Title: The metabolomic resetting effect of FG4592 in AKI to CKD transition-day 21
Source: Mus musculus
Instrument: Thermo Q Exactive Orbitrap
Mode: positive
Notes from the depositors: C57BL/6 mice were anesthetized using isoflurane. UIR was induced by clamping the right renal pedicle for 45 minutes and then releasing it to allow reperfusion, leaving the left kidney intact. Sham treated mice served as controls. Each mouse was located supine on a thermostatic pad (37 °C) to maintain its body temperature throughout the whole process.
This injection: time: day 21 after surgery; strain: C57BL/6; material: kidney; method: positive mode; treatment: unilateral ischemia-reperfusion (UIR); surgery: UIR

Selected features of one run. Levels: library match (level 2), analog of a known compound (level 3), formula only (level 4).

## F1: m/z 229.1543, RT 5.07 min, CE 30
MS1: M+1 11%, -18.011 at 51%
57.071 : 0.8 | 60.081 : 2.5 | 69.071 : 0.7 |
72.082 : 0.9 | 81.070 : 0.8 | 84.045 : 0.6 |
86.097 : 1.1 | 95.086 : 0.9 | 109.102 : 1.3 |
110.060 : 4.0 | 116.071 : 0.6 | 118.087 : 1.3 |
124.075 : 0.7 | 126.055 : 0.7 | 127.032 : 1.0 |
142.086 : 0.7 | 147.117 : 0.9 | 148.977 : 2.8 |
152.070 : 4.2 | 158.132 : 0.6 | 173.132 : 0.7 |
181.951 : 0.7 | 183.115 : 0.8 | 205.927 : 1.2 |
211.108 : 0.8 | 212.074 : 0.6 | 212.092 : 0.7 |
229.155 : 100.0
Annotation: The ion is C11H21N2O3+. Another ion of the same compound would help confirm this. (p = 0.94).
Annotated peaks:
  57.071 C4H9+
  60.081 C3H10N+
  69.071 C5H9+
  72.082 C4H10N+
  81.070 C6H9+
  84.045 C4H6NO+
  86.097 C5H12N+
  95.086 C7H11+
  109.102 C8H13+
  110.060 C6H8NO+
  116.071 C5H10NO2+
  118.087 C5H12NO2+
  124.075 C7H10NO+
  126.055 C6H8NO2+
  142.086 C7H12NO2+
  152.070 C8H10NO2+
  229.155 C11H21N2O3+ (precursor)

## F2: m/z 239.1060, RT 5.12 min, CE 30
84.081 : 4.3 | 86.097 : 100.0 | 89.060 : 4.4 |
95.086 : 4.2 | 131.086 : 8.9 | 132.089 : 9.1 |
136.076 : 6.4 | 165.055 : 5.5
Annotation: C8H19N2O4S+; most likely C8H18N2O4S as [M+H]+. No structure assigned. Class: Carboxylic acids and derivatives. (p = 0.94).
Annotated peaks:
  84.081 C5H10N+
  86.097 C5H12N+
  89.060 C4H9O2+
  95.086 C7H11+
  136.076 C8H10NO+

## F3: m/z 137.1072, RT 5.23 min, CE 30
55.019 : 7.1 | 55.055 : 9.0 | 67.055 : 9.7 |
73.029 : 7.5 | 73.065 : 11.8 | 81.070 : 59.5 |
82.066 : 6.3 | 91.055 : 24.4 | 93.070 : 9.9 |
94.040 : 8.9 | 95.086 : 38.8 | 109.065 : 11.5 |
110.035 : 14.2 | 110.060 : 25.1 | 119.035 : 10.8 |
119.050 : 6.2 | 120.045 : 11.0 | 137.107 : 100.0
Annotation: The ion is C8H13N2+. (p = 1.00).
Annotated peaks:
  55.055 C4H7+
  67.055 C5H7+
  81.070 C6H9+
  82.066 C5H8N+
  91.055 C7H7+
  93.070 C7H9+
  95.086 C7H11+
  137.107 C8H13N2+ (precursor)
Candidates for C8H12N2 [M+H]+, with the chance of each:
  Phenelzine, NNCCc1ccccc1 0.10
  N,n-dimethyl-1,4-phenylenediamine, CN(C)c1ccc(N)cc1 0.04
  something else 0.86

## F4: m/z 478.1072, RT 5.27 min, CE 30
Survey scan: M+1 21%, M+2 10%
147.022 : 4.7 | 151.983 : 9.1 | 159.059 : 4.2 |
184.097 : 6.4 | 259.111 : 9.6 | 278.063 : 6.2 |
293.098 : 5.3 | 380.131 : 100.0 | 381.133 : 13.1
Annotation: Unassigned.

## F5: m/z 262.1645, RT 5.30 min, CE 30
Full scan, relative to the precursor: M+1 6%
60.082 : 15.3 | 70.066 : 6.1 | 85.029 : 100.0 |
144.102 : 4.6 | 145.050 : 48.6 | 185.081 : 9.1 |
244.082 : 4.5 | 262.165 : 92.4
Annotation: [M+H]+ of CAR 5:0;O, C12H23NO5 (rule-based lipid annotation). The places of the oxygens and of any double bond are not determined.
Annotated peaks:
  60.082 C3H10N+
  70.066 C4H8N+
  85.029 C4H5O2+
  144.102 C7H14NO2+
  145.050 C6H9O4+
  185.081 C9H13O4+
  262.165 C12H24NO5+ (precursor)

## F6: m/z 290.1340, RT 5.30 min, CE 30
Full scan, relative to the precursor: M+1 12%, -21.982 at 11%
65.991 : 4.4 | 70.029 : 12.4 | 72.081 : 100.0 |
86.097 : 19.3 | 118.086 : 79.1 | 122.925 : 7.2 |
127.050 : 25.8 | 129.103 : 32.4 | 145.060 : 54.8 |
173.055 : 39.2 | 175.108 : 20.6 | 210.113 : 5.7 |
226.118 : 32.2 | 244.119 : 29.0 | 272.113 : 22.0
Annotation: C11H20N3O6+; most likely C11H19N3O6 as [M+H]+. No structure assigned. (p = 0.96).
Annotated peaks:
  70.029 C3H4NO+
  72.081 C4H10N+
  86.097 C5H12N+
  118.086 C5H12NO2+
  127.050 C5H7N2O2+
  129.103 C6H13N2O+
  145.060 C5H9N2O3+
  173.055 C6H9N2O4+
  175.108 C7H15N2O3+
  226.118 C10H16N3O3+
Candidates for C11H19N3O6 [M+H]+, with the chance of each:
  Asp-Gly-Val, CC(C)C(NC(=O)CNC(=O)C(N)CC(=O)O)C(=O)O 0.14
  CC(C)C(NC(=O)CNC(=O)CC(N)C(=O)O)C(=O)O (in silico) 0.04
  something else 0.82

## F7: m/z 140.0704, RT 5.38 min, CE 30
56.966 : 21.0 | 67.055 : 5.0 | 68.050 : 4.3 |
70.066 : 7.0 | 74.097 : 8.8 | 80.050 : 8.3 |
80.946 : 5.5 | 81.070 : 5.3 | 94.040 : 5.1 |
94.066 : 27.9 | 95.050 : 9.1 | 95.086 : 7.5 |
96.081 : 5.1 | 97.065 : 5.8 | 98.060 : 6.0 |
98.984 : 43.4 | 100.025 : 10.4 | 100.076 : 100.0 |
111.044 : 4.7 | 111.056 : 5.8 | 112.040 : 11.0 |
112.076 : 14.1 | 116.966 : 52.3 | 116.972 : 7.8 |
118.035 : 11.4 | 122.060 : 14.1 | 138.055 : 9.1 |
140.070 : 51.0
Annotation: The ion is C7H10NO2+. (p = 0.94).
Annotated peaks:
  67.055 C5H7+
  68.050 C4H6N+
  70.066 C4H8N+
  80.050 C5H6N+
  81.070 C6H9+
  94.066 C6H8N+
  95.050 C6H7O+
  96.081 C6H10N+
  97.065 C6H9O+
  98.060 C5H8NO+
  111.044 C6H7O2+
  112.040 C5H6NO2+
  112.076 C6H10NO+
  122.060 C7H8NO+
  140.070 C7H10NO2+ (precursor)

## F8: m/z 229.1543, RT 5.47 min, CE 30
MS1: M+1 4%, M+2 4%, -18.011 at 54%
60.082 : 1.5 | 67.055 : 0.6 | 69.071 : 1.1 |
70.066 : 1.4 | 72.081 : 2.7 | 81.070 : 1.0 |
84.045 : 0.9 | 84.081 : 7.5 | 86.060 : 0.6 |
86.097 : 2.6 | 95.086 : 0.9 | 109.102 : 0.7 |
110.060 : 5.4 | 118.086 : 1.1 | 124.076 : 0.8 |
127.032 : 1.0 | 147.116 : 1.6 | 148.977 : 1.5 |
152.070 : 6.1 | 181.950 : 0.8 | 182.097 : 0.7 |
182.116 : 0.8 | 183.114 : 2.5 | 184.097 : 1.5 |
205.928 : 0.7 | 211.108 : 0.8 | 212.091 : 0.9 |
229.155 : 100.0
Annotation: The ion is C11H21N2O3+. (p = 0.94).
Annotated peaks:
  60.082 C3H10N+
  67.055 C5H7+
  69.071 C5H9+
  70.066 C4H8N+
  72.081 C4H10N+
  81.070 C6H9+
  84.045 C4H6NO+
  84.081 C5H10N+
  86.060 C4H8NO+
  86.097 C5H12N+
  95.086 C7H11+
  109.102 C8H13+
  110.060 C6H8NO+
  118.086 C5H12NO2+
  124.076 C7H10NO+
  152.070 C8H10NO2+
  183.114 C9H15N2O2+
  184.097 C9H14NO3+
  229.155 C11H21N2O3+ (precursor)
Candidates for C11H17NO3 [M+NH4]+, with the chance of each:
  isoproterenol, CC(C)NCC(O)c1ccc(O)c(O)c1 0.15
  something else 0.85

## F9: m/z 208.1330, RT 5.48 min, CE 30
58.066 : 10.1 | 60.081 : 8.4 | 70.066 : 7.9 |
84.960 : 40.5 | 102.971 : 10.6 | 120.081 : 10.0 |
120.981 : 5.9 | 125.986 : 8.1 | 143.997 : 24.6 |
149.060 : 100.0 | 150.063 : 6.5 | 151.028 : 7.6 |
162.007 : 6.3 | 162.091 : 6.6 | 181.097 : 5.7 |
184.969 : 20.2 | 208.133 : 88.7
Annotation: The ion is C12H18NO2+. (p = 1.00).
Annotated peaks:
  58.066 C3H8N+
  60.081 C3H10N+
  70.066 C4H8N+
  120.081 C8H10N+
  149.060 C9H9O2+
  162.091 C10H12NO+
  208.133 C12H18NO2+ (precursor)

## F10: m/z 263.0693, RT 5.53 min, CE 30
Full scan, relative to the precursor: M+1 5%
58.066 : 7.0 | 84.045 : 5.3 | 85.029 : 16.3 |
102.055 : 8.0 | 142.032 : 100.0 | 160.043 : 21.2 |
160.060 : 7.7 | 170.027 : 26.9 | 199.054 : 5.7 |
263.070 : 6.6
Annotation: C9H15N2O5S+; most likely C9H14N2O5S as [M+H]+. No structure assigned. Class: Carboxylic acids and derivatives. (p = 0.84).
Annotated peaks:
  58.066 C3H8N+
  84.045 C4H6NO+
  85.029 C4H5O2+
  102.055 C4H8NO2+
  142.032 C6H8NOS+
  160.043 C6H10NO2S+
  160.060 C6H10NO4+
  170.027 C7H8NO2S+
  199.054 C8H11N2O2S+
  263.070 C9H15N2O5S+ (precursor)
Candidates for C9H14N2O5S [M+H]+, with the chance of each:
  O=CCCC(=O)NC(CS)C(=O)NCC(=O)O (in silico) 0.20
  something else 0.80

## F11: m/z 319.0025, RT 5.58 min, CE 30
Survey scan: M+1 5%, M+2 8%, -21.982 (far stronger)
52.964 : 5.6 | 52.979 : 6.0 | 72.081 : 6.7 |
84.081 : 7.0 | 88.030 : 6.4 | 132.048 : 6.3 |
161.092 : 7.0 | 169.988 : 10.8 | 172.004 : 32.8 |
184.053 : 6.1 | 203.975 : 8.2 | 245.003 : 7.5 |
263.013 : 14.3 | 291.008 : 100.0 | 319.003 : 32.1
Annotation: C8H12N2NaO6S2+; most likely C8H12N2O6S2 as [M+Na]+. No structure assigned. Class: Carboxylic acids and derivatives. Another ion of the same compound would help confirm this. (p = 0.92).
Annotated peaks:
  72.081 C4H10N+
  84.081 C5H10N+
  132.048 C5H10NOS+
  169.988 C4H5NNaO3S+
  172.004 C4H7NNaO3S+
  245.003 C6H10N2NaO3S2+
  263.013 C6H12N2NaO4S2+
  291.008 C7H12N2NaO5S2+
  319.003 C8H12N2NaO6S2+ (precursor)

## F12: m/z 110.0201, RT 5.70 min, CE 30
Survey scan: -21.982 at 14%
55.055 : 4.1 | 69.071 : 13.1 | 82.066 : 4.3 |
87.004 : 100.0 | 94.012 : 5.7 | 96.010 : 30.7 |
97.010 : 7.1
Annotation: Not annotated.

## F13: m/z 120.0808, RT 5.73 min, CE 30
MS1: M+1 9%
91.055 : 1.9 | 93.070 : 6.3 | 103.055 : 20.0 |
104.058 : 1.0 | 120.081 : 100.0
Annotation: The ion is C8H10N+. (p = 1.00).
Annotated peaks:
  91.055 C7H7+
  93.070 C7H9+
  103.055 C8H7+
  120.081 C8H10N+ (precursor)

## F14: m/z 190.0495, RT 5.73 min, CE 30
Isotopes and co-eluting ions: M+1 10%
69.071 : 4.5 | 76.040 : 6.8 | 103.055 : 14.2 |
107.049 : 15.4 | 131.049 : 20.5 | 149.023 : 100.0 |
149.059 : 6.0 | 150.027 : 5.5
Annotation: The ion is C10H8NO3+. Another ion of the same compound would help confirm this. (p = 0.98).
Annotated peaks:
  103.055 C8H7+
  107.049 C7H7O+
  131.049 C9H7O+
  149.023 C8H5O3+

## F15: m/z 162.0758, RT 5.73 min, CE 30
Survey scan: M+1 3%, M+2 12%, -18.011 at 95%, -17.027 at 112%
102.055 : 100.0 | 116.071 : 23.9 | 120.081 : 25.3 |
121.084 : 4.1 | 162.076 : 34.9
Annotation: C6H12NO4+; most likely C6H11NO4 as [M+H]+. No structure assigned. Class: Carboxylic acids and derivatives. (p = 0.97).
Annotated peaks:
  102.055 C4H8NO2+
  116.071 C5H10NO2+
  162.076 C6H12NO4+ (precursor)
Candidates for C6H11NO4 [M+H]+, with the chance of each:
  2-(ethylamino)butanedioic acid, CCNC(CC(=O)O)C(=O)O 0.13
  something else 0.87

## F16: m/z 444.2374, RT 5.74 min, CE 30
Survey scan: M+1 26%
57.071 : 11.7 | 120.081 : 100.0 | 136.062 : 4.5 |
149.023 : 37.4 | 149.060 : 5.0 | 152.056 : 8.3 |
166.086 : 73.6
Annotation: Formula only (level 4): ion C25H34NO6+; adduct uncertain.
Annotated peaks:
  57.071 C4H9+
  120.081 C8H10N+
  136.062 C4H10NO4+
  149.023 C8H5O3+
  149.060 C9H9O2+
  152.056 C4H10NO5+
  166.086 C9H12NO2+

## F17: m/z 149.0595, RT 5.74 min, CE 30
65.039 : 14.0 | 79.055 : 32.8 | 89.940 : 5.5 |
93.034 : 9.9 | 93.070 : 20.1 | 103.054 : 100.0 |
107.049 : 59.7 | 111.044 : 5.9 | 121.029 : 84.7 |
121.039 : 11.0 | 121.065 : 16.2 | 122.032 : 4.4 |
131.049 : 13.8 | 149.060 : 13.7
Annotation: The ion is C9H9O2+. (p = 1.00).
Annotated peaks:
  65.039 C5H5+
  79.055 C6H7+
  93.034 C6H5O+
  93.070 C7H9+
  103.054 C8H7+
  107.049 C7H7O+
  111.044 C6H7O2+
  121.029 C7H5O2+
  121.065 C8H9O+
  131.049 C9H7O+
  149.060 C9H9O2+ (precursor)

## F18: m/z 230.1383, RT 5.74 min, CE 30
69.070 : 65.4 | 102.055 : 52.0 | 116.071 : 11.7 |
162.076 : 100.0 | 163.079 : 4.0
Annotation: The ion is C11H20NO4+. Class: Carboxylic acids and derivatives. (p = 0.99).
Annotated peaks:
  69.070 C5H9+
  102.055 C4H8NO2+
  116.071 C5H10NO2+
  162.076 C6H12NO4+

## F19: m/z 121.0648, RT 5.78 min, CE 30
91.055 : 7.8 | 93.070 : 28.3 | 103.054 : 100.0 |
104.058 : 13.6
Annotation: The ion is C8H9O+. (p = 1.00).
Annotated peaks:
  91.055 C7H7+
  93.070 C7H9+
  103.054 C8H7+

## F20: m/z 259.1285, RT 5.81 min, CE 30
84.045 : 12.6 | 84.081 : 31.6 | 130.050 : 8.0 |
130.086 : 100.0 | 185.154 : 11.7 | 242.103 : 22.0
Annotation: C11H19N2O5+; most likely C11H18N2O5 as [M+H]+. No structure assigned. Class: Carboxylic acids and derivatives. (p = 0.82).
Annotated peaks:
  84.045 C4H6NO+
  84.081 C5H10N+
  130.050 C5H8NO3+
  130.086 C6H12NO2+
  242.103 C11H16NO5+
Candidates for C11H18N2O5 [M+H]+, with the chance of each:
  C=C(C)CC(NC(=O)CCC(N)C(=O)O)C(=O)O (in silico) 0.06
  CC=C(C)C(NC(=O)CCC(N)C(=O)O)C(=O)O (in silico) 0.05
  something else 0.89

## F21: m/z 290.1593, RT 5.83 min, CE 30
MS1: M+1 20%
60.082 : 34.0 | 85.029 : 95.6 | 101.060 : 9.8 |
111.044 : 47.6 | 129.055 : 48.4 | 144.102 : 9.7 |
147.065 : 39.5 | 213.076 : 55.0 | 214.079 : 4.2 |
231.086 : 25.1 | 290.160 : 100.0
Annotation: CAR 6:1;O2, C13H23NO6, [M+H]+ (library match). Class: acylcarnitine.
Annotated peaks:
  60.082 C3H10N+
  85.029 C4H5O2+
  111.044 C6H7O2+
  129.055 C6H9O3+
  144.102 C7H14NO2+
  213.076 C10H13O5+
  231.086 C10H15O6+
  290.160 C13H24NO6+ (precursor)

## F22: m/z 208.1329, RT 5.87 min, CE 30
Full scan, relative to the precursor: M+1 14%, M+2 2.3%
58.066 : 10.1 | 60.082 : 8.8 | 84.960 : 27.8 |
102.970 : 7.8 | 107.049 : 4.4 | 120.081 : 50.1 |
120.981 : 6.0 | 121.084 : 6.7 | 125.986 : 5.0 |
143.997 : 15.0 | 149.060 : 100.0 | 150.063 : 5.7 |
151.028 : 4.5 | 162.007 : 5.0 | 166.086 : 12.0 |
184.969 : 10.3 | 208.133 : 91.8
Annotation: The ion is C12H18NO2+. (p = 0.93).
Annotated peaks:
  58.066 C3H8N+
  60.082 C3H10N+
  107.049 C7H7O+
  120.081 C8H10N+
  149.060 C9H9O2+
  166.086 C9H12NO2+
  208.133 C12H18NO2+ (precursor)
